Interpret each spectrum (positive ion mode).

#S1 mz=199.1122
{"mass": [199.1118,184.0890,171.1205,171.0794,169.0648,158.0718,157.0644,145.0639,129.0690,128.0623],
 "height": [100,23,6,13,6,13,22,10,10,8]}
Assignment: The ion is C14H15O+. (p = 1.00). Eluted at 4.6 min.
Annotated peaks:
199.1118 precursor
171.0794 C12H11O+ loss of C2H4
169.0648 C12H9O+ loss of C2H6
157.0644 C11H9O+ loss of C3H6
145.0639 C10H9O+ loss of C4H6
129.0690 C10H9+ loss of C4H6O

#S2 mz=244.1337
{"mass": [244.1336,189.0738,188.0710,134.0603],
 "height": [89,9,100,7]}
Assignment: C15H18NO2+; most likely C15H17NO2 as [M+H]+. No structure assigned. (p = 0.99). Eluted at 4.9 min.
Possible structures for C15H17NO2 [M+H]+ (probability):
Cn1c(=O)c2c(c3ccccc31)OC(C)(C)CC2 20%
not listed 80%
Annotated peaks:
244.1336 precursor
188.0710 C11H10NO2+ loss of C4H8
134.0603 C8H8NO+

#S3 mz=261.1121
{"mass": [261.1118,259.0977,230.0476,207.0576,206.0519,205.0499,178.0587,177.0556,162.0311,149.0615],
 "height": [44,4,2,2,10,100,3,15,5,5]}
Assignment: The ion is C15H17O4+. Likely class: Coumarins and derivatives. (p = 1.00). Eluted at 5.3 min.
Annotated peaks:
261.1118 precursor
205.0499 C11H9O4+ loss of C4H8
177.0556 C10H9O3+ loss of C5H8O

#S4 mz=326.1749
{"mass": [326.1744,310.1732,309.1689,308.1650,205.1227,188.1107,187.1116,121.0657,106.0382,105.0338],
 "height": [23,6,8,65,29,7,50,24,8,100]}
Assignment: The ion is C20H24NO3+. (p = 1.00). Eluted at 5.4 min.
Annotated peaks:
326.1744 precursor
308.1650 C20H22NO2+ loss of H2O
205.1227 C13H17O2+
187.1116 C13H15O+
121.0657 C8H9O+
105.0338 C7H5O+

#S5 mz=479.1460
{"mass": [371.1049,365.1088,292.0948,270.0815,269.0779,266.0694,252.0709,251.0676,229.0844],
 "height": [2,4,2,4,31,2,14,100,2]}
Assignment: The ion is C28H24NaO6+. Likely class: Coumarins and derivatives. (p = 0.99). Eluted at 5.5 min.
Annotated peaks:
269.0779 C14H14NaO4+
251.0676 C14H12NaO3+

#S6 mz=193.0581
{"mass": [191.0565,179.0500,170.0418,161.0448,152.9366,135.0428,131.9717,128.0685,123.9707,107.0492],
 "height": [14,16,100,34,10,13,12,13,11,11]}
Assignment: Not annotated. Eluted at 5.6 min.

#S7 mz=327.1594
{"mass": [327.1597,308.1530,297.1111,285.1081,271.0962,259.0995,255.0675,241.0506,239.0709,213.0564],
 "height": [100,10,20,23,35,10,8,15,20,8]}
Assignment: C20H23O4+; most likely C20H22O4 as [M+H]+. No structure assigned. (p = 0.92). Eluted at 5.6 min.
Possible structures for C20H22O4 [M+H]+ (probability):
Dentatin, C=CC(C)(C)c1c2c(c(OC)c3ccc(=O)oc13)C=CC(C)(C)O2 14%
C=CC(C)(C)c1c(OC)c2c(c3ccc(=O)oc13)OC(C)(C)C=C2 14%
not listed 72%
Annotated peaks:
327.1597 precursor
297.1111 C18H17O4+ loss of C2H6
271.0962 C16H15O4+ loss of C4H8
255.0675 C15H11O4+ loss of C5H12
241.0506 C14H9O4+ loss of C6H14
239.0709 C15H11O3+ loss of C5H12O
213.0564 C13H9O3+

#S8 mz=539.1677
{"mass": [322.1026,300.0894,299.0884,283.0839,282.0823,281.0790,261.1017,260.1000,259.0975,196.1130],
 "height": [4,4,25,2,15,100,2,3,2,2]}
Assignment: The ion is C30H28NaO8+. (p = 0.99). Eluted at 5.8 min.
Annotated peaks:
299.0884 C15H16NaO5+

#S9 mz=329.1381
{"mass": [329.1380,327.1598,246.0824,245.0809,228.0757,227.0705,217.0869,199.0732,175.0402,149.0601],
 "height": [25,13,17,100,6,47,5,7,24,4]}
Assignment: The ion is C19H21O5+. (p = 1.00). Eluted at 5.9 min.
Possible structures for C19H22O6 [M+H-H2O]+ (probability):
CC(C)CC(=O)OC1C(O)c2c(ccc3ccc(=O)oc23)OC1(C)C 13%
not listed 87%
Annotated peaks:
329.1380 precursor
245.0809 C14H13O4+ loss of C5H8O
227.0705 C14H11O3+
217.0869 C13H13O3+
175.0402 C10H7O3+
149.0601 C9H9O2+

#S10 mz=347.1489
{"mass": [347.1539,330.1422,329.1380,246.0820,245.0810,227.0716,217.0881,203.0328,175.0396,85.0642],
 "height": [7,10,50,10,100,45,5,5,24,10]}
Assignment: C19H23O6+; most likely C19H22O6 as [M+H]+. No structure assigned. Likely class: Coumarins and derivatives. (p = 1.00). Eluted at 5.9 min.
Possible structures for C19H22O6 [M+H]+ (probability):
CC(C)CC(=O)OC1C(O)c2c(ccc3ccc(=O)oc23)OC1(C)C 47%
CCC(C)C(=O)OC1C(O)c2c(ccc3ccc(=O)oc23)OC1(C)C 8%
CC(C)CC(=O)OC1c2c(ccc3ccc(=O)oc23)OC(C)(C)C1O 3%
not listed 42%
Annotated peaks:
329.1380 C19H21O5+ loss of H2O
245.0810 C14H13O4+
227.0716 C14H11O3+
203.0328 C11H7O4+
175.0396 C10H7O3+
85.0642 C5H9O+

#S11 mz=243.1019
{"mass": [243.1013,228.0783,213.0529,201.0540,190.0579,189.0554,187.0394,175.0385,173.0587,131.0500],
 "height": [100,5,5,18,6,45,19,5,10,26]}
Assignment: The ion is C15H15O3+. (p = 1.00). Eluted at 6.0 min.
Annotated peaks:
243.1013 precursor
213.0529 C13H9O3+ loss of C2H6
201.0540 C12H9O3+ loss of C3H6
189.0554 C11H9O3+ loss of C4H6
187.0394 C11H7O3+ loss of C4H8
175.0385 C10H7O3+ loss of C5H8
173.0587 C11H9O2+ loss of C4H6O
131.0500 C9H7O+

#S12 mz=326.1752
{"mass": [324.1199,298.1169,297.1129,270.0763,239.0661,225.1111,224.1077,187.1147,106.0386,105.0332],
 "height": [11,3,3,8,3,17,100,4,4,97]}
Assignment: C20H24NO3+; most likely C20H23NO3 as [M+H]+. No structure assigned. (p = 0.92). Eluted at 6.3 min.
Annotated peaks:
224.1077 C15H14NO+
105.0332 C7H5O+

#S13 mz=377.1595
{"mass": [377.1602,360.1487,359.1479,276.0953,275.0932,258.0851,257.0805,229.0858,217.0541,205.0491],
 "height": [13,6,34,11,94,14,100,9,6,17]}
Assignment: C20H25O7+; most likely C20H24O7 as [M+H]+. No structure assigned. (p = 0.97). Eluted at 6.4 min.
Annotated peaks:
377.1602 precursor
359.1479 C20H23O6+ loss of H2O
275.0932 C15H15O5+
257.0805 C15H13O4+
229.0858 C14H13O3+
205.0491 C11H9O4+

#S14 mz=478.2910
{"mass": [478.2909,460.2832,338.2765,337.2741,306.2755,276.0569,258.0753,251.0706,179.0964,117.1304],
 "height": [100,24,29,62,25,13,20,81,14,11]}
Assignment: [M+H]+ of LPE 18:2, C23H44NO7P (rule-based lipid annotation). Eluted at 6.9 min.
Annotated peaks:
478.2909 precursor
460.2832 C23H43NO6P+ loss of H2O
337.2741 C21H37O3+

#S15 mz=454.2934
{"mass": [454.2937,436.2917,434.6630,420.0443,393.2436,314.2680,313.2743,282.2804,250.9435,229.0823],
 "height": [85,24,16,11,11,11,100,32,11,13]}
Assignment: [M+H]+ of LPE 16:0, C21H44NO7P (rule-based lipid annotation). Eluted at 7.2 min.
Annotated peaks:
454.2937 precursor
393.2436 C19H38O6P+ loss of C2H7NO
314.2680 C18H36NO3+
313.2743 C19H37O3+
282.2804 C18H36NO+
229.0823 C7H18O6P+

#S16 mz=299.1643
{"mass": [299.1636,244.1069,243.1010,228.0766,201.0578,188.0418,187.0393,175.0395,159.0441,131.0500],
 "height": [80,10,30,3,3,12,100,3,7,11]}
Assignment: The ion is C19H23O3+. Possibly formed in the source. (p = 1.00). Eluted at 7.2 min.
Annotated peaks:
299.1636 precursor
243.1010 C15H15O3+ loss of C4H8
187.0393 C11H7O3+
159.0441 C10H7O2+
131.0500 C9H7O+

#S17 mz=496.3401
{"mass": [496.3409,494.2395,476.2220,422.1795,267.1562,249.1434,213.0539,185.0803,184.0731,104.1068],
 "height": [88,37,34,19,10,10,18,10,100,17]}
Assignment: LPC 16:0, C24H50NO7P, [M+H]+; lysophosphatidylcholine by its class-specific fragments. Eluted at 7.3 min.
Annotated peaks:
496.3409 precursor
185.0803 C9H13O4+
184.0731 C5H15NO4P+
104.1068 C5H14NO+

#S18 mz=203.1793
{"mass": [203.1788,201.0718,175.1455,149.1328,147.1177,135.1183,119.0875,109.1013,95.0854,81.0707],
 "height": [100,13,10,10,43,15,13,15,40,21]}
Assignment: The ion is C15H23+. (p = 1.00). Eluted at 7.4 min.
Annotated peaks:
203.1788 precursor
149.1328 C11H17+ loss of C4H6
147.1177 C11H15+ loss of C4H8
135.1183 C10H15+ loss of C5H8
109.1013 C8H13+ loss of C7H10
95.0854 C7H11+
81.0707 C6H9+

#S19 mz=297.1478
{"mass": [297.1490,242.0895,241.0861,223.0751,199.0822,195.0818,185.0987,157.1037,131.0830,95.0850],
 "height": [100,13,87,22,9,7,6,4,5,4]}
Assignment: The ion is C19H21O3+. (p = 1.00). Eluted at 7.9 min.
Possible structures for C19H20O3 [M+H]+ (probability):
CC(C)=CCc1c2c(cc3ccc(=O)oc13)C=CC(C)(C)O2 34%
CC(C)=CCc1cc2cc3c(cc2oc1=O)OC(C)(C)C=C3 10%
not listed 56%
Annotated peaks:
297.1490 precursor
241.0861 C15H13O3+ loss of C4H8
223.0751 C15H11O2+ loss of C4H10O
195.0818 C14H11O+
95.0850 C7H11+

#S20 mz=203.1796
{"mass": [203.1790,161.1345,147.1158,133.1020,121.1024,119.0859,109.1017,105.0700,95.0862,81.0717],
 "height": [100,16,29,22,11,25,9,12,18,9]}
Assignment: The ion is C15H23+. (p = 1.00). Eluted at 8.0 min.
Annotated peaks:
203.1790 precursor
147.1158 C11H15+ loss of C4H8
133.1020 C10H13+ loss of C5H10
121.1024 C9H13+ loss of C6H10
119.0859 C9H11+ loss of C6H12
109.1017 C8H13+ loss of C7H10
105.0700 C8H9+ loss of C7H14
95.0862 C7H11+

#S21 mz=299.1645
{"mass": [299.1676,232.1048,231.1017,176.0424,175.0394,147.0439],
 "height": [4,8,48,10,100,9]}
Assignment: The ion is C19H23O3+. (p = 1.00). Eluted at 8.1 min.
Annotated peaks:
299.1676 precursor
231.1017 C14H15O3+ loss of C5H8
175.0394 C10H7O3+
147.0439 C9H7O2+

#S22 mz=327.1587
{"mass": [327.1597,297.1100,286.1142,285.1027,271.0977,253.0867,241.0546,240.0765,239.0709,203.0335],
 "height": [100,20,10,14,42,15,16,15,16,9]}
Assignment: The ion is C20H23O4+. (p = 0.92). Eluted at 8.5 min.
Possible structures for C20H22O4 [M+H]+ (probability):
C=C(C)CCc1cc(C=Cc2cc(O)cc(O)c2)cc(O)c1OC 7%
Dipetalin, COc1c2c(c3ccc(=O)oc3c1CC=C(C)C)OC(C)(C)C=C2 6%
not listed 87%
Annotated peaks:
327.1597 precursor
297.1100 C18H17O4+ loss of C2H6
271.0977 C16H15O4+ loss of C4H8
253.0867 C16H13O3+ loss of C4H10O
239.0709 C15H11O3+ loss of C5H12O
203.0335 C11H7O4+

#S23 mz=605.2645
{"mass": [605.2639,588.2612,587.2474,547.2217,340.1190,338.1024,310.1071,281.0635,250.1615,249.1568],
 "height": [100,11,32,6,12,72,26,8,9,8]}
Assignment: Unknown. Eluted at 9.4 min.

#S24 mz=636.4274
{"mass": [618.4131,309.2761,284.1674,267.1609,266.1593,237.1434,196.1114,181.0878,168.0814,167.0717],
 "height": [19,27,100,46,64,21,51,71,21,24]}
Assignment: No confident match or formula. Eluted at 10.2 min.

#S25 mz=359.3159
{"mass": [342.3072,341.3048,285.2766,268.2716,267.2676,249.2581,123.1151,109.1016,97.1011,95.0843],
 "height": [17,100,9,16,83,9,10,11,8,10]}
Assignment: The ion is C21H43O4+. (p = 1.00). Eluted at 10.4 min.
Annotated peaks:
341.3048 C21H41O3+ loss of H2O
285.2766 C18H37O2+ loss of C3H6O2
267.2676 C18H35O+ loss of C3H8O3
249.2581 C18H33+
109.1016 C8H13+
97.1011 C7H13+
95.0843 C7H11+

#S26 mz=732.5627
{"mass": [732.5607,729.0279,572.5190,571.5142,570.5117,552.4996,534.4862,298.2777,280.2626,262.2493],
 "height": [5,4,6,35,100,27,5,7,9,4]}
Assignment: C40H78NO10+; most likely C40H77NO10 as [M+H]+. No structure assigned. (p = 0.95). Eluted at 11.2 min.
Annotated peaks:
732.5607 precursor
570.5117 C34H68NO5+
552.4996 C34H66NO4+
534.4862 C34H64NO3+
280.2626 C18H34NO+

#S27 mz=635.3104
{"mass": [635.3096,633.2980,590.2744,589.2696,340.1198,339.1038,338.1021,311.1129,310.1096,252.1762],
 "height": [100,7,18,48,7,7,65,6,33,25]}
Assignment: No confident match or formula. Eluted at 11.2 min.

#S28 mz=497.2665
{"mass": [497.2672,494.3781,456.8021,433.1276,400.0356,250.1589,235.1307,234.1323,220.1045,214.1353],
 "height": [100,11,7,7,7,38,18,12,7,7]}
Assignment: Not annotated. Eluted at 11.3 min.

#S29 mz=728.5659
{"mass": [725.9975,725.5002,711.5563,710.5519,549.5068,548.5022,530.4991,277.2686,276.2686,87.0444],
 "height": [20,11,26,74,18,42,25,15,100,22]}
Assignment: [M+H]+ of HexCer 35:2;O3, C41H77NO9. (p = 0.92). Eluted at 11.9 min.
Annotated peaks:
710.5519 C41H76NO8+ loss of H2O
548.5022 C35H66NO3+
276.2686 C19H34N+
87.0444 C4H7O2+

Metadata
Sample origin: Citrus sinensis
Instrument: maXis 4G
Preparation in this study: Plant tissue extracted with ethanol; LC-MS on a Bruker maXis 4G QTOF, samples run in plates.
Strain: Hamlin
Material: Roots
Genotype: rootstock: Swingle
Hlb disease rating: 3.5
Health: Sick
Dataset: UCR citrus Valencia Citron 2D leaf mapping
